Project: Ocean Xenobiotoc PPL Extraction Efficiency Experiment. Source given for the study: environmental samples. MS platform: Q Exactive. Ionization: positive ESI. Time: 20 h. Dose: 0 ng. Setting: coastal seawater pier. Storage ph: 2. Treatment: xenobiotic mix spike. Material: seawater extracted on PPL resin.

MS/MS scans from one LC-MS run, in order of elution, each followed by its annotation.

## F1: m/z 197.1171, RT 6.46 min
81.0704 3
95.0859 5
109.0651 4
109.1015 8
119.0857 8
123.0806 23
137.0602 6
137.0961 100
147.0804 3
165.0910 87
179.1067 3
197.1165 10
Composition C11H17O3+; not identified further.
Fragment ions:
- 95.0859: C7H11+
- 109.1015: C8H13+ (C3H4O3 lost)
- 119.0857: C9H11+ (C2H6O3 lost)
- 123.0806: C8H11O+ (C3H6O2 lost)
- 137.0602: C8H9O2+ (C3H8O lost)
- 137.0961: C9H13O+ (C2H4O2 lost)
- 165.0910: C10H13O2+ (CH4O lost)
- 197.1165: precursor

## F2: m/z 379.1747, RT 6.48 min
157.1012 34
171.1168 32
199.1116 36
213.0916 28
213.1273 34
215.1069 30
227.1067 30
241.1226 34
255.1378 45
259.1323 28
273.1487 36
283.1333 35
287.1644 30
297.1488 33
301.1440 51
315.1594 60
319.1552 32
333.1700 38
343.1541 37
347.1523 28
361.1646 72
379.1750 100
Composition C20H27O7+; not identified further.
Fragment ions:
- 157.1012: C12H13+
- 171.1168: C13H15+
- 199.1116: C14H15O+
- 213.0916: C14H13O2+
- 213.1273: C15H17O+
- 215.1069: C14H15O2+
- 227.1067: C15H15O2+
- 241.1226: C16H17O2+
- 255.1378: C17H19O2+
- 273.1487: C17H21O3+
- 283.1333: C18H19O3+ (C2H8O4 lost)
- 287.1644: C18H23O3+ (C2H4O4 lost)
- 297.1488: C19H21O3+ (CH6O4 lost)
- 301.1440: C18H21O4+ (C2H6O3 lost)
- 315.1594: C19H23O4+ (CH2O2 + H2O lost)
- 319.1552: C18H23O5+ (C2H4O2 lost)
- 333.1700: C19H25O5+ (CH2O2 lost)
- 343.1541: C20H23O5+ (2 H2O lost)
- 361.1646: C20H25O6+ (H2O lost)
- 379.1750: precursor

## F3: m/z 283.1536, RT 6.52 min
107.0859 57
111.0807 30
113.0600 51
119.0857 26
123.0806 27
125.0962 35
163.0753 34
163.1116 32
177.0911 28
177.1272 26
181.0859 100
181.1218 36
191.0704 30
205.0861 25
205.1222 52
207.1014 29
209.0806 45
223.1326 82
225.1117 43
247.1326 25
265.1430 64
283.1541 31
C15H23O5+; most likely C15H22O5 as [M+H]+. No structure assigned.
Fragment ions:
- 107.0859: C8H11+
- 111.0807: C7H11O+
- 113.0600: C6H9O2+
- 119.0857: C9H11+
- 123.0806: C8H11O+
- 125.0962: C8H13O+
- 163.0753: C10H11O2+
- 163.1116: C11H15O+
- 177.0911: C11H13O2+
- 177.1272: C12H17O+
- 181.0859: C10H13O3+
- 205.0861: C12H13O3+ (C3H10O2 lost)
- 205.1222: C13H17O2+ (C2H6O3 lost)
- 207.1014: C12H15O3+ (C3H8O2 lost)
- 209.0806: C11H13O4+ (C4H10O lost)
- 223.1326: C13H19O3+ (C2H4O2 lost)
- 247.1326: C15H19O3+ (2 H2O lost)
- 283.1541: precursor

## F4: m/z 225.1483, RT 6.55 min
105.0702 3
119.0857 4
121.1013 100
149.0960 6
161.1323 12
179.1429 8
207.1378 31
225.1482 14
C13H21O3+; most likely C13H20O3 as [M+H]+. No structure assigned.
Fragment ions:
- 121.1013: C9H13+
- 149.0960: C10H13O+ (C3H8O2 lost)
- 161.1323: C12H17+ (CH2O2 + H2O lost)
- 179.1429: C12H19O+ (CH2O2 lost)
- 207.1378: C13H19O2+ (H2O lost)
- 225.1482: precursor

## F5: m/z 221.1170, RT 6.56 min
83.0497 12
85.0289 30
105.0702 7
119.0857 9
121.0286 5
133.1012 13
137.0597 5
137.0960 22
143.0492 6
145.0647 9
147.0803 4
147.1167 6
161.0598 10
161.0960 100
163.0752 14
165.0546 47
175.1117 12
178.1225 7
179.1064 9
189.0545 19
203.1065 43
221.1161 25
Composition C13H17O3+; not identified further.
Fragment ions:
- 83.0497: C5H7O+
- 85.0289: C4H5O2+
- 105.0702: C8H9+
- 119.0857: C9H11+
- 121.0286: C7H5O2+
- 137.0597: C8H9O2+ (C5H8O lost)
- 137.0960: C9H13O+ (C4H4O2 lost)
- 143.0492: C10H7O+ (C3H10O2 lost)
- 145.0647: C10H9O+ (C3H8O2 lost)
- 147.0803: C10H11O+ (C3H6O2 lost)
- 147.1167: C11H15+ (C2H2O3 lost)
- 161.0598: C10H9O2+ (C3H8O lost)
- 161.0960: C11H13O+ (C2H4O2 lost)
- 163.0752: C10H11O2+ (C3H6O lost)
- 165.0546: C9H9O3+ (C4H8 lost)
- 175.1117: C12H15O+ (CH2O2 lost)
- 179.1064: C11H15O2+ (C2H2O lost)
- 203.1065: C13H15O2+ (H2O lost)
- 221.1161: precursor

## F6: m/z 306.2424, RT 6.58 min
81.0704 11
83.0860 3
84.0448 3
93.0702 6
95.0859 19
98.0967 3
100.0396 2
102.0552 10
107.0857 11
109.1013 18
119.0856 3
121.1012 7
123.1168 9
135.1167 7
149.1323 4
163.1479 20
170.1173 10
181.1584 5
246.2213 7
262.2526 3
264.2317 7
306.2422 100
Composition C19H32NO2+; not identified further.
Fragment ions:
- 81.0704: C6H9+
- 83.0860: C6H11+
- 84.0448: C4H6NO+
- 93.0702: C7H9+
- 95.0859: C7H11+
- 98.0967: C6H12N+
- 100.0396: C4H6NO2+
- 102.0552: C4H8NO2+
- 107.0857: C8H11+
- 109.1013: C8H13+
- 119.0856: C9H11+
- 121.1012: C9H13+
- 123.1168: C9H15+
- 135.1167: C10H15+
- 149.1323: C11H17+
- 163.1479: C12H19+
- 170.1173: C9H16NO2+
- 181.1584: C12H21O+
- 306.2422: precursor

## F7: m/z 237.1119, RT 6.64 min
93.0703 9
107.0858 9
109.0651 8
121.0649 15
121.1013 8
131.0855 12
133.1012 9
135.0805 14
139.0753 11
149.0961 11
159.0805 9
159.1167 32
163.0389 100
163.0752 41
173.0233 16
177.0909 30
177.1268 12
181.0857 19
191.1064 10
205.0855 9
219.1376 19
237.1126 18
Composition C13H17O4+; not identified further.
Fragment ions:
- 93.0703: C7H9+
- 107.0858: C8H11+
- 109.0651: C7H9O+
- 121.0649: C8H9O+
- 121.1013: C9H13+
- 131.0855: C10H11+
- 135.0805: C9H11O+
- 139.0753: C8H11O2+ (C5H6O2 lost)
- 149.0961: C10H13O+ (C3H4O3 lost)
- 159.0805: C11H11O+ (C2H6O3 lost)
- 159.1167: C12H15+ (CH2O4 lost)
- 163.0389: C9H7O3+ (C4H10O lost)
- 163.0752: C10H11O2+ (C3H6O2 lost)
- 177.0909: C11H13O2+ (C2H4O2 lost)
- 181.0857: C10H13O3+ (C3H4O lost)
- 191.1064: C12H15O2+ (CH2O2 lost)
- 205.0855: C12H13O3+ (CH4O lost)
- 237.1126: precursor

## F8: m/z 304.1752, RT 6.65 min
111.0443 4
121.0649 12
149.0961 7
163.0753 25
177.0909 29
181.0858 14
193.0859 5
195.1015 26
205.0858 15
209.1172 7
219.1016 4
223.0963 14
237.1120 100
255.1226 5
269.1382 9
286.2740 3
C14H26NO6+; most likely C14H22O6 as [M+NH4]+. No structure assigned.
Fragment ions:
- 111.0443: C6H7O2+
- 121.0649: C8H9O+
- 149.0961: C10H13O+
- 163.0753: C10H11O2+
- 177.0909: C11H13O2+
- 193.0859: C11H13O3+
- 195.1015: C11H15O3+
- 205.0858: C12H13O3+ (C2H13NO3 lost)
- 209.1172: C12H17O3+ (C2H9NO3 lost)
- 219.1016: C13H15O3+ (CH11NO3 lost)
- 223.0963: C12H15O4+ (C2H11NO2 lost)
- 237.1120: C13H17O4+ (CH9NO2 lost)
- 255.1226: C13H19O5+ (CH7NO lost)
- 269.1382: C14H21O5+ (H2O + NH3 lost)

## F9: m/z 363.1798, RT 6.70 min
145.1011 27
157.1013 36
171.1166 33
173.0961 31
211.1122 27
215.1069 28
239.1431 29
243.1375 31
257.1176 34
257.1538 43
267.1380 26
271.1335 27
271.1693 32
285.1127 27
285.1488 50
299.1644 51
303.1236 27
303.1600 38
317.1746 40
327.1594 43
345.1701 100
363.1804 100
Composition C20H27O6+; not identified further.
Fragment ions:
- 145.1011: C11H13+
- 157.1013: C12H13+
- 171.1166: C13H15+
- 173.0961: C12H13O+
- 211.1122: C15H15O+
- 215.1069: C14H15O2+
- 239.1431: C17H19O+
- 257.1176: C16H17O3+
- 257.1538: C17H21O2+
- 267.1380: C18H19O2+ (C2H8O4 lost)
- 271.1335: C17H19O3+ (C3H8O3 lost)
- 271.1693: C18H23O2+ (C2H4O4 lost)
- 285.1127: C17H17O4+ (C3H10O2 lost)
- 285.1488: C18H21O3+ (C2H6O3 lost)
- 299.1644: C19H23O3+ (CH2O2 + H2O lost)
- 303.1236: C17H19O5+ (C3H8O lost)
- 303.1600: C18H23O4+ (C2H4O2 lost)
- 327.1594: C20H23O4+ (2 H2O lost)
- 345.1701: C20H25O5+ (H2O lost)
- 363.1804: precursor

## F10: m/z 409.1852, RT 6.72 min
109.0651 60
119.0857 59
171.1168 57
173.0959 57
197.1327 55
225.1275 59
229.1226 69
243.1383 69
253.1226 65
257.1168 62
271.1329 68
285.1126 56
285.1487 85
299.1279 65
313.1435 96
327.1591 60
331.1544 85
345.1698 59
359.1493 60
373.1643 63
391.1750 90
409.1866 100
C21H29O8+; most likely C21H28O8 as [M+H]+. No structure assigned.
Fragment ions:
- 109.0651: C7H9O+
- 119.0857: C9H11+
- 171.1168: C13H15+
- 173.0959: C12H13O+
- 197.1327: C15H17+
- 225.1275: C16H17O+
- 229.1226: C15H17O2+
- 243.1383: C16H19O2+
- 271.1329: C17H19O3+
- 285.1487: C18H21O3+
- 299.1279: C18H19O4+
- 313.1435: C19H21O4+ (C2H8O4 lost)
- 327.1591: C20H23O4+ (CH6O4 lost)
- 331.1544: C19H23O5+ (C2H6O3 lost)
- 345.1698: C20H25O5+ (CH2O2 + H2O lost)
- 359.1493: C20H23O6+ (CH6O2 lost)
- 409.1866: precursor

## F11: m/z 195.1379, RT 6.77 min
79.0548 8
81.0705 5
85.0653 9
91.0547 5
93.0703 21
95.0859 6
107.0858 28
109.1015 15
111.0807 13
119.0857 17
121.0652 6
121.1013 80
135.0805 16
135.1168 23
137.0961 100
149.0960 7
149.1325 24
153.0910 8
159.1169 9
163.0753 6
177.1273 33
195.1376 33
Composition C12H19O2+; not identified further.
Fragment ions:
- 79.0548: C6H7+
- 81.0705: C6H9+
- 85.0653: C5H9O+
- 91.0547: C7H7+
- 93.0703: C7H9+
- 95.0859: C7H11+
- 107.0858: C8H11+ (C4H8O2 lost)
- 109.1015: C8H13+ (C4H6O2 lost)
- 111.0807: C7H11O+ (C5H8O lost)
- 119.0857: C9H11+ (C3H8O2 lost)
- 121.0652: C8H9O+ (C4H10O lost)
- 121.1013: C9H13+ (C3H6O2 lost)
- 135.0805: C9H11O+ (C3H8O lost)
- 135.1168: C10H15+ (C2H4O2 lost)
- 137.0961: C9H13O+ (C3H6O lost)
- 149.0960: C10H13O+ (C2H6O lost)
- 149.1325: C11H17+ (CH2O2 lost)
- 153.0910: C9H13O2+ (C3H6 lost)
- 159.1169: C12H15+ (2 H2O lost)
- 177.1273: C12H17O+ (H2O lost)
- 195.1376: precursor

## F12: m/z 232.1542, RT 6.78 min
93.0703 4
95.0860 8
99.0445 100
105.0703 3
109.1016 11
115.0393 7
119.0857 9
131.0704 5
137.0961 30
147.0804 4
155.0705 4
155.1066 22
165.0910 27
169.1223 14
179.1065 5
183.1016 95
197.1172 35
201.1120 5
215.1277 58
Composition C11H22NO4+; not identified further. Likely class: Keto acids and derivatives.
Fragment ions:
- 95.0860: C7H11+
- 99.0445: C5H7O2+
- 109.1016: C8H13+
- 115.0393: C5H7O3+
- 119.0857: C9H11+
- 131.0704: C6H11O3+
- 137.0961: C9H13O+ (C2H9NO3 lost)
- 155.1066: C9H15O2+ (C2H7NO2 lost)
- 165.0910: C10H13O2+ (CH9NO2 lost)
- 169.1223: C10H17O2+ (CH5NO2 lost)
- 179.1065: C11H15O2+ (2 H2O + NH3 lost)
- 183.1016: C10H15O3+ (CH7NO lost)
- 197.1172: C11H17O3+ (H2O + NH3 lost)
- 201.1120: C10H17O4+ (CH5N lost)
- 215.1277: C11H19O4+ (NH3 lost)

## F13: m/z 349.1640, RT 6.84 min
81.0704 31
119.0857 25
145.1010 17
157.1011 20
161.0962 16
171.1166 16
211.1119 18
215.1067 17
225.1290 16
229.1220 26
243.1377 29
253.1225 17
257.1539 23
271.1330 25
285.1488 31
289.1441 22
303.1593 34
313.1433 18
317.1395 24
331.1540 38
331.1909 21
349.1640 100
Composition C19H25O6+; not identified further.
Fragment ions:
- 81.0704: C6H9+
- 119.0857: C9H11+
- 145.1010: C11H13+
- 157.1011: C12H13+
- 161.0962: C11H13O+
- 171.1166: C13H15+
- 211.1119: C15H15O+
- 215.1067: C14H15O2+
- 225.1290: C16H17O+
- 229.1220: C15H17O2+
- 243.1377: C16H19O2+
- 253.1225: C17H17O2+ (C2H8O4 lost)
- 257.1539: C17H21O2+ (C2H4O4 lost)
- 271.1330: C17H19O3+ (C2H6O3 lost)
- 285.1488: C18H21O3+ (CH2O2 + H2O lost)
- 289.1441: C17H21O4+ (C2H4O2 lost)
- 303.1593: C18H23O4+ (CH2O2 lost)
- 317.1395: C18H21O5+ (CH4O lost)
- 331.1540: C19H23O5+ (H2O lost)
- 349.1640: precursor

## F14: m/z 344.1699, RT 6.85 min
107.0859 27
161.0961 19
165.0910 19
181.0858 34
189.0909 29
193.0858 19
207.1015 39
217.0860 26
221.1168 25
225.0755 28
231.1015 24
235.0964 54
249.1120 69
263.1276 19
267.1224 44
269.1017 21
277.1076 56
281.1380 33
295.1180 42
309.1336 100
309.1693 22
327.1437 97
C16H26NO7+; most likely C16H22O7 as [M+NH4]+. No structure assigned.
Fragment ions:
- 107.0859: C8H11+
- 161.0961: C11H13O+
- 165.0910: C10H13O2+
- 181.0858: C10H13O3+
- 189.0909: C12H13O2+
- 193.0858: C11H13O3+
- 207.1015: C12H15O3+
- 217.0860: C13H13O3+
- 225.0755: C11H13O5+
- 231.1015: C14H15O3+
- 235.0964: C13H15O4+
- 249.1120: C14H17O4+ (C2H9NO3 lost)
- 263.1276: C15H19O4+ (CH7NO3 lost)
- 277.1076: C15H17O5+ (CH9NO2 lost)
- 295.1180: C15H19O6+ (CH7NO lost)
- 309.1336: C16H21O6+ (H2O + NH3 lost)

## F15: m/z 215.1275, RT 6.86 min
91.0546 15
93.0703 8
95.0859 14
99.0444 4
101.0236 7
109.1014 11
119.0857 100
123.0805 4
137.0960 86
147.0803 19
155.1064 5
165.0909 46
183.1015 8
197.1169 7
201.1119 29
C11H19O4+; most likely C11H18O4 as [M+H]+. No structure assigned.
Chance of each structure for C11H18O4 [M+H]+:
- 3-cyclohexyl-4-methoxy-4-oxobutanoic acid, COC(=O)C(CC(=O)O)C1CCCCC1 (8%)
- 2-(cyclohexylmethyl)-3-methoxy-3-oxopropanoic acid, COC(=O)C(CC1CCCCC1)C(=O)O (4%)
- other (88%)
Fragment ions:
- 91.0546: C7H7+
- 93.0703: C7H9+
- 95.0859: C7H11+
- 99.0444: C5H7O2+
- 101.0236: C4H5O3+
- 109.1014: C8H13+
- 119.0857: C9H11+ (C2H8O4 lost)
- 137.0960: C9H13O+ (C2H6O3 lost)
- 147.0803: C10H11O+ (CH8O3 lost)
- 155.1064: C9H15O2+ (C2H4O2 lost)
- 165.0909: C10H13O2+ (CH6O2 lost)
- 183.1015: C10H15O3+ (CH4O lost)
- 197.1169: C11H17O3+ (H2O lost)
- 201.1119: C10H17O4+ (CH2 lost)

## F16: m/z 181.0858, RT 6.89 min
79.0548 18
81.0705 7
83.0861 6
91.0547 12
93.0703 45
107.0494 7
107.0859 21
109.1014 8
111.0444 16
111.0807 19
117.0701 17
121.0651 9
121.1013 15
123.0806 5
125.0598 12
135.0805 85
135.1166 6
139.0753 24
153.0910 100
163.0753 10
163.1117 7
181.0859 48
Composition C10H13O3+; not identified further.
Fragment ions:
- 79.0548: C6H7+
- 81.0705: C6H9+
- 83.0861: C6H11+ (C4H2O3 lost)
- 91.0547: C7H7+ (C3H6O3 lost)
- 93.0703: C7H9+ (C3H4O3 lost)
- 107.0494: C7H7O+ (C3H6O2 lost)
- 107.0859: C8H11+ (C2H2O3 lost)
- 109.1014: C8H13+ (C2O3 lost)
- 111.0444: C6H7O2+ (C4H6O lost)
- 111.0807: C7H11O+ (C3H2O2 lost)
- 117.0701: C9H9+ (CH2O2 + H2O lost)
- 121.0651: C8H9O+ (C2H4O2 lost)
- 123.0806: C8H11O+ (C2H2O2 lost)
- 125.0598: C7H9O2+ (C3H4O lost)
- 135.0805: C9H11O+ (CH2O2 lost)
- 139.0753: C8H11O2+ (C2H2O lost)
- 153.0910: C9H13O2+ (CO lost)
- 163.0753: C10H11O2+ (H2O lost)
- 181.0859: precursor

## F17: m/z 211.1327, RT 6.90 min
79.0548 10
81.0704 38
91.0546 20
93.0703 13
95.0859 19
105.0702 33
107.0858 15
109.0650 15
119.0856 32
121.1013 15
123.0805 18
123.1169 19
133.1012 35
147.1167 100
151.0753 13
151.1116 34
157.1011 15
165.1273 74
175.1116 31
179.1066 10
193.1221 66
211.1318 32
Composition C12H19O3+; not identified further.
Fragment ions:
- 79.0548: C6H7+
- 81.0704: C6H9+
- 91.0546: C7H7+
- 93.0703: C7H9+
- 95.0859: C7H11+
- 105.0702: C8H9+
- 107.0858: C8H11+
- 109.0650: C7H9O+
- 119.0856: C9H11+ (C3H8O3 lost)
- 121.1013: C9H13+ (C3H6O3 lost)
- 123.0805: C8H11O+ (C4H8O2 lost)
- 123.1169: C9H15+ (C3H4O3 lost)
- 147.1167: C11H15+ (CH2O2 + H2O lost)
- 151.0753: C9H11O2+ (C3H8O lost)
- 151.1116: C10H15O+ (C2H4O2 lost)
- 157.1011: C12H13+ (3 H2O lost)
- 165.1273: C11H17O+ (CH2O2 lost)
- 175.1116: C12H15O+ (2 H2O lost)
- 179.1066: C11H15O2+ (CH4O lost)
- 193.1221: C12H17O2+ (H2O lost)
- 211.1318: precursor

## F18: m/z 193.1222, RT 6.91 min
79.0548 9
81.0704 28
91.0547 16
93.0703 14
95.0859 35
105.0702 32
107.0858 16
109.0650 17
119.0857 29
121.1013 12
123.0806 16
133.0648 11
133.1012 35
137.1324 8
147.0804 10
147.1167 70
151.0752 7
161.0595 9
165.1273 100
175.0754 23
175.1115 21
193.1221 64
Composition C12H17O2+; not identified further. May be an in-source fragment.
Fragment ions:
- 79.0548: C6H7+
- 81.0704: C6H9+
- 91.0547: C7H7+
- 93.0703: C7H9+
- 95.0859: C7H11+ (C5H6O2 lost)
- 105.0702: C8H9+ (C4H8O2 lost)
- 107.0858: C8H11+ (C4H6O2 lost)
- 109.0650: C7H9O+ (C5H8O lost)
- 119.0857: C9H11+ (C3H6O2 lost)
- 121.1013: C9H13+ (C3H4O2 lost)
- 123.0806: C8H11O+ (C4H6O lost)
- 133.0648: C9H9O+ (C3H8O lost)
- 137.1324: C10H17+ (C2O2 lost)
- 147.0804: C10H11O+ (C2H6O lost)
- 147.1167: C11H15+ (CH2O2 lost)
- 151.0752: C9H11O2+ (C3H6 lost)
- 165.1273: C11H17O+ (CO lost)
- 175.1115: C12H15O+ (H2O lost)
- 193.1221: precursor

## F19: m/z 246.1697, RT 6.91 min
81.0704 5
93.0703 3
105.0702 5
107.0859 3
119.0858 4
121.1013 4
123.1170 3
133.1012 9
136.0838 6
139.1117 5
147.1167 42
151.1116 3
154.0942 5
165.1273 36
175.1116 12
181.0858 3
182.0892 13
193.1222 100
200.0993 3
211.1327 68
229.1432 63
C12H24NO4+; most likely C12H20O4 as [M+NH4]+. No structure assigned.
Fragment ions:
- 81.0704: C6H9+
- 105.0702: C8H9+
- 119.0858: C9H11+
- 139.1117: C9H15O+
- 147.1167: C11H15+ (CH9NO4 lost)
- 165.1273: C11H17O+ (CH7NO3 lost)
- 175.1116: C12H15O+ (H9NO3 lost)
- 193.1222: C12H17O2+ (2 H2O + NH3 lost)
- 211.1327: C12H19O3+ (H2O + NH3 lost)
- 229.1432: C12H21O4+ (NH3 lost)

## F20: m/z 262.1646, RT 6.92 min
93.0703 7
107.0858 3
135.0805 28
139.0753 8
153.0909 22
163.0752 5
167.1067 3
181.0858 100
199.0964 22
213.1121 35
C12H24NO5+; most likely C12H20O5 as [M+NH4]+. No structure assigned.
Fragment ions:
- 93.0703: C7H9+
- 135.0805: C9H11O+
- 139.0753: C8H11O2+
- 153.0909: C9H13O2+
- 163.0752: C10H11O2+ (C2H13NO3 lost)
- 181.0858: C10H13O3+ (C2H11NO2 lost)
- 199.0964: C10H15O4+ (C2H9NO lost)
- 213.1121: C11H17O4+ (CH7NO lost)

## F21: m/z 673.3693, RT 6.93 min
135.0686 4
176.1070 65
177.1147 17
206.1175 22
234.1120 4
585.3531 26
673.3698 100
Not annotated.

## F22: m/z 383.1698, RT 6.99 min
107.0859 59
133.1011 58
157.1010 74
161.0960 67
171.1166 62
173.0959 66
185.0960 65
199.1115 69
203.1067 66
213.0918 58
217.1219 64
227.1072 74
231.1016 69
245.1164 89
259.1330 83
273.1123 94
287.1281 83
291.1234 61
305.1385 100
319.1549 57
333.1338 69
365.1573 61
C19H27O8+; most likely C19H26O8 as [M+H]+. No structure assigned.
Fragment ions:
- 107.0859: C8H11+
- 157.1010: C12H13+
- 161.0960: C11H13O+
- 171.1166: C13H15+
- 173.0959: C12H13O+
- 185.0960: C13H13O+
- 199.1115: C14H15O+
- 203.1067: C13H15O2+
- 217.1219: C14H17O2+
- 231.1016: C14H15O3+
- 259.1330: C16H19O3+
- 273.1123: C16H17O4+
- 287.1281: C17H19O4+ (C2H8O4 lost)
- 291.1234: C16H19O5+ (C3H8O3 lost)
- 305.1385: C17H21O5+ (C2H6O3 lost)
- 319.1549: C18H23O5+ (CH2O2 + H2O lost)
- 333.1338: C18H21O6+ (CH6O2 lost)

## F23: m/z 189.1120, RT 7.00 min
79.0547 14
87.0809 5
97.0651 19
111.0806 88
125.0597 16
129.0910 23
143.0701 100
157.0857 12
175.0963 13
C9H17O4+; most likely C9H16O4 as [M+H]+. No structure assigned.
Fragment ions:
- 79.0547: C6H7+
- 87.0809: C5H11O+
- 97.0651: C6H9O+ (C3H8O3 lost)
- 111.0806: C7H11O+ (C2H6O3 lost)
- 125.0597: C7H9O2+ (C2H8O2 lost)
- 129.0910: C7H13O2+ (C2H4O2 lost)
- 143.0701: C7H11O3+ (C2H6O lost)
- 157.0857: C8H13O3+ (CH4O lost)
- 175.0963: C8H15O4+ (CH2 lost)

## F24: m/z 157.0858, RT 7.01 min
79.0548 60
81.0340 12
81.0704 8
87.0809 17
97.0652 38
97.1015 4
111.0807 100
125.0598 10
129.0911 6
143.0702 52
Composition C8H13O3+; not identified further. May be an in-source fragment.
Fragment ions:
- 79.0548: C6H7+ (C2H6O3 lost)
- 81.0340: C5H5O+ (C3H8O2 lost)
- 81.0704: C6H9+ (C2H4O3 lost)
- 87.0809: C5H11O+ (C3H2O2 lost)
- 97.0652: C6H9O+ (C2H4O2 lost)
- 111.0807: C7H11O+ (CH2O2 lost)
- 125.0598: C7H9O2+ (CH4O lost)
- 129.0911: C7H13O2+ (CO lost)
- 143.0702: C7H11O3+ (CH2 lost)

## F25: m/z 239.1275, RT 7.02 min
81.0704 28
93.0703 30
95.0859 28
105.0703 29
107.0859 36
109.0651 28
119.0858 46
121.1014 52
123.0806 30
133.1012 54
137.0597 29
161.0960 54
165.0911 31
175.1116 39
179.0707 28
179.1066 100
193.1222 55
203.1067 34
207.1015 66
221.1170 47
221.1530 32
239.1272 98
C13H19O4+; most likely C13H18O4 as [M+H]+. No structure assigned.
Fragment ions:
- 81.0704: C6H9+
- 93.0703: C7H9+
- 95.0859: C7H11+
- 105.0703: C8H9+
- 107.0859: C8H11+
- 109.0651: C7H9O+
- 119.0858: C9H11+
- 121.1014: C9H13+
- 123.0806: C8H11O+
- 137.0597: C8H9O2+
- 161.0960: C11H13O+ (C2H6O3 lost)
- 165.0911: C10H13O2+ (C3H6O2 lost)
- 175.1116: C12H15O+ (CH2O2 + H2O lost)
- 179.0707: C10H11O3+ (C3H8O lost)
- 179.1066: C11H15O2+ (C2H4O2 lost)
- 193.1222: C12H17O2+ (CH2O2 lost)
- 203.1067: C13H15O2+ (2 H2O lost)
- 207.1015: C12H15O3+ (CH4O lost)
- 221.1170: C13H17O3+ (H2O lost)
- 239.1272: precursor
